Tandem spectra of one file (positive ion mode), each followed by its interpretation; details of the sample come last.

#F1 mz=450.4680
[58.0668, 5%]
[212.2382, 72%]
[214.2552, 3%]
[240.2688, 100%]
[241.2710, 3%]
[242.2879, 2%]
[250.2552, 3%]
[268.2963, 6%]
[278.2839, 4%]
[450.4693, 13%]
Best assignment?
Tentative composition C30H60NO+. RT = 10.1 min.
Annotated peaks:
450.4693 C30H60NO+ (precursor)
240.2688 C16H34N+
212.2382 C14H30N+

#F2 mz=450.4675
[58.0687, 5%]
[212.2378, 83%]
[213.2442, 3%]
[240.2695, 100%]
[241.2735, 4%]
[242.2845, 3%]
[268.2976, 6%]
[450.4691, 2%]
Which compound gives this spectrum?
Tentative composition C30H60NO+. RT = 10.4 min.
Annotated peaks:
450.4691 C30H60NO+ (precursor)
240.2695 C16H34N+
212.2378 C14H30N+

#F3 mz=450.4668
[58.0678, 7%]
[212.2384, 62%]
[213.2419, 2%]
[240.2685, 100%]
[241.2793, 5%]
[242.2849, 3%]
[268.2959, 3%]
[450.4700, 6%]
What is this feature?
Tentative composition C30H60NO+. RT = 10.0 min.
Annotated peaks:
450.4700 C30H60NO+ (precursor)
240.2685 C16H34N+
212.2384 C14H30N+

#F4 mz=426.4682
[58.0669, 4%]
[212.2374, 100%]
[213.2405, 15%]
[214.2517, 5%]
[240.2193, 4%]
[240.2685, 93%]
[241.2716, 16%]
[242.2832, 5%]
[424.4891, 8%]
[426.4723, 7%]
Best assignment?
The ion is C28H60NO+. RT = 9.1 min.
Annotated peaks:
242.2832 C16H36N+ loss of C12H24O
240.2685 C16H34N+ loss of C12H26O
214.2517 C14H32N+
212.2374 C14H30N+

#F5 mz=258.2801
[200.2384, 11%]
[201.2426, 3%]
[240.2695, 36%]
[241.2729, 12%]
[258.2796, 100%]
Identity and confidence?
The ion is C16H36NO+. RT = 12.0 min.
Ranked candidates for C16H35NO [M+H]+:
14-(dimethylamino)tetradecan-2-ol, CC(O)CCCCCCCCCCCCN(C)C 12%
16-aminohexadecan-1-ol, NCCCCCCCCCCCCCCCCO 4%
something else 84%
Annotated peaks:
258.2796 C16H36NO+ (precursor)
240.2695 C16H34N+ loss of H2O
200.2384 C13H30N+ loss of C3H6O

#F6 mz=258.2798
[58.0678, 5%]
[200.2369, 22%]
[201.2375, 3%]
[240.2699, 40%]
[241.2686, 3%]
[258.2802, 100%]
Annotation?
Ion C16H36NO+, likely [M+H]+ of C16H35NO; structure open. RT = 11.5 min.
Ranked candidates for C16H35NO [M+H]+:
1-(tridecylamino)propan-2-ol, CCCCCCCCCCCCCNCC(C)O 6%
1-(dimethylamino)tetradecan-2-ol, CCCCCCCCCCCCC(O)CN(C)C 4%
something else 90%
Annotated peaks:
258.2802 C16H36NO+ (precursor)
240.2699 C16H34N+ loss of H2O
200.2369 C13H30N+ loss of C3H6O

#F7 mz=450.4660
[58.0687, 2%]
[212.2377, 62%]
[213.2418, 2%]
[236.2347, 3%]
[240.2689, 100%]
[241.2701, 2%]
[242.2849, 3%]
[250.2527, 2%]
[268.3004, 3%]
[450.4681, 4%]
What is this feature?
Tentative composition C30H60NO+. RT = 10.0 min.
Annotated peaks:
450.4681 C30H60NO+ (precursor)
240.2689 C16H34N+
212.2377 C14H30N+

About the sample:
Source given for the study: food metagenome
Acquired on: maXis
Preparation in this study: Standard ethanol extraction of liquid foods; C18 reversed-phase UHPLC on a Bruker maXis Impact, positive polarity data-dependent MS/MS.
Study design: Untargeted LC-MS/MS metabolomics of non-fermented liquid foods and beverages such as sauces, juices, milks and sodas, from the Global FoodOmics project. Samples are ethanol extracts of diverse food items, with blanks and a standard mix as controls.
Sample metadata: material: Milk_cows_fluid_whole; extract: ethanol; method: C18 RP-UHPLC, positive mode, maXis Impact
Study: GFOP - Food - Plate8 normalLQ
Repository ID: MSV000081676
